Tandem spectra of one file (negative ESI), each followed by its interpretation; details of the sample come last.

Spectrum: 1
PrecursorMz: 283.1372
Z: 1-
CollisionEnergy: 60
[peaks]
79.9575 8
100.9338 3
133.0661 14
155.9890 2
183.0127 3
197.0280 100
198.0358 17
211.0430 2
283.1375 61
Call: Ion C15H23O3S-, likely [M-H]- of C15H24O3S; structure open. Likely class: Benzene and substituted derivatives. Observed at 9.5 min.
Peak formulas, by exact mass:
- 133.0661: C9H9O-
- 197.0280: C9H9O3S- (loss of C6H14)
- 198.0358: C9H10O3S-•
- 283.1375: C15H23O3S- (precursor)
Structure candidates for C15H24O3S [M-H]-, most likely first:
- CCCCCCC(C)(C)c1ccc(S(=O)(=O)O)cc1 (in silico): 0.17
- something else: 0.83

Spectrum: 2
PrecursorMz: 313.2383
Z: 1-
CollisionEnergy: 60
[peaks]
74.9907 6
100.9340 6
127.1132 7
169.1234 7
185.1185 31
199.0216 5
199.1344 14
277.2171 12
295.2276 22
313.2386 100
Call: Ion C18H33O4-, likely [M-H]- of C18H34O4; structure open. Observed at 9.6 min.
Peak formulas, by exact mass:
- 127.1132: C8H15O-
- 169.1234: C10H17O2-
- 185.1185: C10H17O3-
- 199.1344: C11H19O3-
- 277.2171: C18H29O2- (loss of 2 H2O)
- 295.2276: C18H31O3- (loss of H2O)
- 313.2386: C18H33O4- (precursor)
Structure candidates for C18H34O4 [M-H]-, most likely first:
- CCCCCCC1OC1C(O)CCCCCCCCC(=O)O (in silico): 0.09
- something else: 0.91

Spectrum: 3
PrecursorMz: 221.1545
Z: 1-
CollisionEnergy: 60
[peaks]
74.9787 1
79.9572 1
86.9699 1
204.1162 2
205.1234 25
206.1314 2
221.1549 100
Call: Ion C14H21O2-, likely [M-H]- of C14H22O2; structure open. Observed at 9.6 min.
Peak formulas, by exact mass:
- 205.1234: C13H17O2- (loss of CH4)
- 221.1549: C14H21O2- (precursor)
Structure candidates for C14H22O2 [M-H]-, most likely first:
- 2,5-Di-tert-butylhydroquinone, CC(C)(C)c1cc(O)c(C(C)(C)C)cc1O: 0.21
- 2,6-Di-tert-butylhydroquinone, CC(C)(C)c1cc(O)cc(C(C)(C)C)c1O: 0.09
- something else: 0.70

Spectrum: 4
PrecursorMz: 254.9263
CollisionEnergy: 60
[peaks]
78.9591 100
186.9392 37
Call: Unassigned. Observed at 9.9 min.

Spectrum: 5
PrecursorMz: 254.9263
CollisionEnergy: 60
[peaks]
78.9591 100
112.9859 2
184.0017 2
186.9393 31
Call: Unassigned. Observed at 10.1 min.

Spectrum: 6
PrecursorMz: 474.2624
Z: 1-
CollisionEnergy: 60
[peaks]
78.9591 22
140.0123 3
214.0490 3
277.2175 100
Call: Level 3: LPE 18:3 | C23H42NO7P | [M-H]-. Double-bond position and branching are not determined. Observed at 10.1 min.
Peak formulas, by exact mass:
- 78.9591: O3P-
- 277.2175: C18H29O2-

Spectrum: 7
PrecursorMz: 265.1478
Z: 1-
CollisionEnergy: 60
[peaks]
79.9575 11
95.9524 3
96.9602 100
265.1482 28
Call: [M-H]- of C12H26O4S: Dodecyl sulfate, CCCCCCCCCCCCOS(=O)(=O)O, or an isomer much like it. Likely class: Organic sulfuric acids and derivatives. Observed at 10.1 min.
Peak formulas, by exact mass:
- 96.9602: HO4S-
- 265.1482: C12H25O4S- (precursor)
Structure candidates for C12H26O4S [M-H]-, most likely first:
- Dodecyl sulfate, CCCCCCCCCCCCOS(=O)(=O)O: 0.91
- something else: 0.09

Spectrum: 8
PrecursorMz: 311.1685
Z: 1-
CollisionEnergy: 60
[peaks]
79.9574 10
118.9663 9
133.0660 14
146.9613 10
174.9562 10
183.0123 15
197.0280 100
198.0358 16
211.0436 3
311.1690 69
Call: The ion is C17H27O3S-. Likely class: Benzene and substituted derivatives. Observed at 10.2 min.
Peak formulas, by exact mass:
- 133.0660: C9H9O-
- 183.0123: C8H7O3S-
- 197.0280: C9H9O3S-
- 198.0358: C9H10O3S-•
- 311.1690: C17H27O3S- (precursor)

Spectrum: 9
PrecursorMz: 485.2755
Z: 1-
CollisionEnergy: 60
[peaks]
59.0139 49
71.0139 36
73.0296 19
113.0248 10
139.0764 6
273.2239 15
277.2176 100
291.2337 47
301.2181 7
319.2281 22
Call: The ion is C25H41O9-. Observed at 10.2 min.
Peak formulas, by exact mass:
- 59.0139: C2H3O2-
- 71.0139: C3H3O2-
- 73.0296: C3H5O2-
- 113.0248: C5H5O3-
- 139.0764: C8H11O2-
- 277.2176: C18H29O2-
- 291.2337: C19H31O2-
- 301.2181: C20H29O2-
- 319.2281: C20H31O3-

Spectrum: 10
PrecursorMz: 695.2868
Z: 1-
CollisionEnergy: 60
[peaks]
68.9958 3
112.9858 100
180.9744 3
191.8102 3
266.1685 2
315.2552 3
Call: No annotation. Observed at 10.3 min.

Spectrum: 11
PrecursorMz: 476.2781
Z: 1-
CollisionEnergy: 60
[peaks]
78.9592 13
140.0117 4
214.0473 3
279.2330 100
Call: Ion C23H43NO7P-, likely [M-H]- of C23H44NO7P; structure open. Likely class: Glycerophospholipids. Observed at 10.4 min.
Peak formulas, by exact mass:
- 78.9592: O3P-
- 279.2330: C18H31O2-

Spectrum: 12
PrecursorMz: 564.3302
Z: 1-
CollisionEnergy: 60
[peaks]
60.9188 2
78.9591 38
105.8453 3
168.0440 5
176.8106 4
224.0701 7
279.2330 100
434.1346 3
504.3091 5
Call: lysophosphatidylcholine; LPC 18:2; C26H50NO7P; [M+HCOO]-. Observed at 10.4 min.
Peak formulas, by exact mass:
- 78.9591: O3P-
- 168.0440: C4H11NO4P-
- 224.0701: C7H15NO5P-
- 279.2330: C18H31O2-
- 504.3091: C25H47NO7P- (loss of C2H4O2)

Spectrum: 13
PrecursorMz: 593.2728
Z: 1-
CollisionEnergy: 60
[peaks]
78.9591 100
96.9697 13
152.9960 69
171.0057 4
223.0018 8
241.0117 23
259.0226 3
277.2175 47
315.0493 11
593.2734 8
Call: Level 3: LPI 18:3 | C27H47O12P | [M-H]-. Observed at 10.4 min.
Peak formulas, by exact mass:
- 78.9591: O3P-
- 96.9697: H2O4P-
- 152.9960: C3H6O5P-
- 223.0018: C6H8O7P-
- 241.0117: C6H10O8P-
- 277.2175: C18H29O2-
- 315.0493: C9H16O10P-
- 593.2734: C27H46O12P- (precursor)

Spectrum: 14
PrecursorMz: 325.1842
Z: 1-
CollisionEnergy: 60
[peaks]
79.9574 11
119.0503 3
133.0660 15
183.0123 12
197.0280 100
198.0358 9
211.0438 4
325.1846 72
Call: The ion is C18H29O3S-. Likely class: Benzene and substituted derivatives. Observed at 10.5 min.
Peak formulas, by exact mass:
- 133.0660: C9H9O-
- 183.0123: C8H7O3S-
- 197.0280: C9H9O3S-
- 325.1846: C18H29O3S- (precursor)

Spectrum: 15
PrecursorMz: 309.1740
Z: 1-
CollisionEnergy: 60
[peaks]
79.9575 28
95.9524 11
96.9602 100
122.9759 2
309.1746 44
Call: The ion is C14H29O5S-. Likely class: Organic sulfuric acids and derivatives. Observed at 10.5 min.
Peak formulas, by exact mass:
- 96.9602: HO4S-
- 309.1746: C14H29O5S- (precursor)

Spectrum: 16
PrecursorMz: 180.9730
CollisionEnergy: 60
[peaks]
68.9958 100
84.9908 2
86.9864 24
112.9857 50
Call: No confident match or formula. Observed at 10.5 min.

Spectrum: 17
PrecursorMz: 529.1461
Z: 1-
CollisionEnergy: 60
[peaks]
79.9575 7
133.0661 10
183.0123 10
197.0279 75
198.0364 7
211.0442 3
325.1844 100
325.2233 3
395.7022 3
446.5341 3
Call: Unknown. Observed at 10.6 min.

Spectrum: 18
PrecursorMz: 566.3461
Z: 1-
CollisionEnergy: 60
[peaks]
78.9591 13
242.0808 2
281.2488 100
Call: [M+HCOO]- of LPC 18:1, C26H52NO7P. Observed at 10.6 min.
Peak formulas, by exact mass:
- 78.9591: O3P-
- 281.2488: C18H33O2-

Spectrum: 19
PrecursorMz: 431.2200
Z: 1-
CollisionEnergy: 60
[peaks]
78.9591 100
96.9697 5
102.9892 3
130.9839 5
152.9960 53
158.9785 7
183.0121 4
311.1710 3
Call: [M-H]- of LPA 18:3, C21H37O7P. Observed at 10.6 min.
Peak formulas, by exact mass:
- 78.9591: O3P-
- 96.9697: H2O4P-
- 152.9960: C3H6O5P-

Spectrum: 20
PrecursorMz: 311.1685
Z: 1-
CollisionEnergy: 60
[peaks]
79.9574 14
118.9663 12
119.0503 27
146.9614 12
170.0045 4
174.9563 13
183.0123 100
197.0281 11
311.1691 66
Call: The ion is C17H27O3S-. Likely class: Benzene and substituted derivatives. Observed at 10.6 min.
Peak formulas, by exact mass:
- 119.0503: C8H7O-
- 183.0123: C8H7O3S-
- 197.0281: C9H9O3S-
- 311.1691: C17H27O3S- (precursor)

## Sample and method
Organism or sample type: Quercus ilex
Mass spectrometer: Thermo Q Exactive Orbitrap
Method: negative mode
Treatment: control (watered, not inoculated)
Material: leaf
Time: day 12
This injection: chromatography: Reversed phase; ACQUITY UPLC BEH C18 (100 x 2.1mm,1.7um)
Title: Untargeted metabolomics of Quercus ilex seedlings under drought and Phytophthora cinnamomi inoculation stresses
